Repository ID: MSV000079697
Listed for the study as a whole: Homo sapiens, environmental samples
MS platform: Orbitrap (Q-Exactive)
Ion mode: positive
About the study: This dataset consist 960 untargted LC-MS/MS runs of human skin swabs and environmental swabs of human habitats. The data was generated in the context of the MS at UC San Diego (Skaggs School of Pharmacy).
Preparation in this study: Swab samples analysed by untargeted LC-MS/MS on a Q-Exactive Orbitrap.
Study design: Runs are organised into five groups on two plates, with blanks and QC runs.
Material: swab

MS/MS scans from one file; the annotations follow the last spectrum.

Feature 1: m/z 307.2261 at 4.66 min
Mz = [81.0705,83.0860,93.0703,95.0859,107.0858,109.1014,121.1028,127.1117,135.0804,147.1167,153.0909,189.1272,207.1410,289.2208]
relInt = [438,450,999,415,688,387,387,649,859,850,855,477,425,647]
ann = ["C6H9+","C6H11+","C7H9+","C7H11+","C8H11+","C8H13+","","C8H15O+","","C11H15+","C9H13O2+","C13H17O+","",""]
Feature 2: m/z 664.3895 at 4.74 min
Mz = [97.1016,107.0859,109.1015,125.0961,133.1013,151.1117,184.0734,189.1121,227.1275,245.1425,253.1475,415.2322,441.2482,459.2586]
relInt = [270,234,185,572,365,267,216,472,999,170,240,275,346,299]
ann = ["C7H13+","C8H11+","C8H13+","","","C10H15O+","C9H12O4+•","C9H17O4+","C12H19O4+","","","C21H35O8+","C23H37O8+","C23H39O9+"]
Feature 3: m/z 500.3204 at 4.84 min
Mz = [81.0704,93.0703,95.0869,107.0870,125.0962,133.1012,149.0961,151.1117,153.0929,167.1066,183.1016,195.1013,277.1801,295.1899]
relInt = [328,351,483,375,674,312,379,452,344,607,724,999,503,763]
ann = ["C6H9+","C7H9+","","","","","","C10H15O+","","C10H15O2+","C10H15O3+","C11H15O3+","C17H25O3+","C17H27O4+"]
Feature 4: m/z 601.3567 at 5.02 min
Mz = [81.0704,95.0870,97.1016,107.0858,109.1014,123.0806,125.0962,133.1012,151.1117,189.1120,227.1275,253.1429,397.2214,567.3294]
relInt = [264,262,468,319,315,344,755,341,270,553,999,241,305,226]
ann = ["C6H9+","","C7H13+","C8H11+","C8H13+","","","","C10H15O+","C9H17O4+","C12H19O4+","C14H21O4+","C21H33O7+",""]
Feature 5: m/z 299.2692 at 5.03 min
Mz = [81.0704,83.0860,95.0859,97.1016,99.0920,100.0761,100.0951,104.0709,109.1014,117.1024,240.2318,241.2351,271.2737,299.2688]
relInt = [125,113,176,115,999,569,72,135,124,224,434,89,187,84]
ann = ["C6H9+","C6H11+","C7H11+","C7H13+","C5H11N2+","C5H10NO+","","C4H10NO2+","C8H13+","C5H13N2O+","C15H30NO+ loss of C2H5NO","","C16H35N2O+ loss of CO","C17H35N2O2+ precursor"]
Feature 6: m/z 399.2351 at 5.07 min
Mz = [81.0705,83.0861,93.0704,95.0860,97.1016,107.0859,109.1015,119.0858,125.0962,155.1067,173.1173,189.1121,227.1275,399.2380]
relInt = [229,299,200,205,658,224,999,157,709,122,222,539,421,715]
ann = ["C6H9+","C6H11+","C7H9+","C7H11+","C7H13+","C8H11+","C8H13+","C9H11+","","C9H15O2+","C9H17O3+","C9H17O4+","C12H19O4+","C21H35O7+ precursor"]
Feature 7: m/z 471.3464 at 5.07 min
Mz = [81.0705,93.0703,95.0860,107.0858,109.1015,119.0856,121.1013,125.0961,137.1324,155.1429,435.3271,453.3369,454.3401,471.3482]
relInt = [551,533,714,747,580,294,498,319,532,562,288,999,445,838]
ann = ["C6H9+","C7H9+","C7H11+","C8H11+","C8H13+","C9H11+","","","C10H17+","C10H19O+","C30H43O2+ loss of 2 H2O","C30H45O3+ loss of H2O","","C30H47O4+ precursor"]
Feature 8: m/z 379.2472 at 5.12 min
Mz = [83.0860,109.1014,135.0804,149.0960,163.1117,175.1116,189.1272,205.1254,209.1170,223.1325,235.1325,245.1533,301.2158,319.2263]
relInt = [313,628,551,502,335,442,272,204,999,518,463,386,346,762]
ann = ["C6H11+","C8H13+","","","C11H15O+","C12H15O+","C13H17O+","","C12H17O3+","C13H19O3+","C14H19O3+","C16H21O2+","C20H29O2+ loss of C2H6O3","C20H31O3+ loss of C2H4O2"]

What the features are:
1 (307.2261): C19H31O3+; most likely C19H30O3 as [M+H]+. No structure assigned.
2 (664.3895): C32H58NO13+; most likely C32H54O13 as [M+NH4]+. No structure assigned.
3 (500.3204): Ion formula C26H46NO8+; adduct and structure open.
4 (601.3567): Ion formula C31H53O11+; adduct and structure open. Another ion of the same compound would help confirm this. Confidence 0.93.
5 (299.2692): C17H35N2O2+; most likely C17H34N2O2 as [M+H]+. No structure assigned.
Candidates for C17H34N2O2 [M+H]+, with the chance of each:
- CCCCCCCCCCCC(=O)NCCCN(C)C=O (in silico): 8%
- CCCCCCCCCCCC(=O)NCCCCNC=O (in silico): 3%
- something else: 89%
6 (399.2351): Ion formula C21H35O7+; adduct and structure open. May be an in-source fragment. Confidence 0.94.
7 (471.3464): Ion formula C30H47O4+; adduct and structure open.
8 (379.2472): C22H35O5+; most likely C22H34O5 as [M+H]+. No structure assigned. Class: Prenol lipids.
Candidates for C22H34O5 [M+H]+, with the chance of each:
- CC(=O)OC1C(=O)C(C)=C(CCC(C)CC(=O)O)C2(C)CCCC(C)(C)C12: 17%
- CC(=O)OCC1=CC(=O)CC2C1(C)CCC(C)C2(C)CCC(C)CC(=O)O: 7%
- CC(=O)OC1CC(C)(C)C2C(=O)C=C(C)C(CCC(C)CC(=O)O)C2(C)C1: 7%
- CC(=O)OC1CC(C)(C)C2CC(=O)C(C)=C(CCC(C)CC(=O)O)C2(C)C1: 6%
- something else: 63%
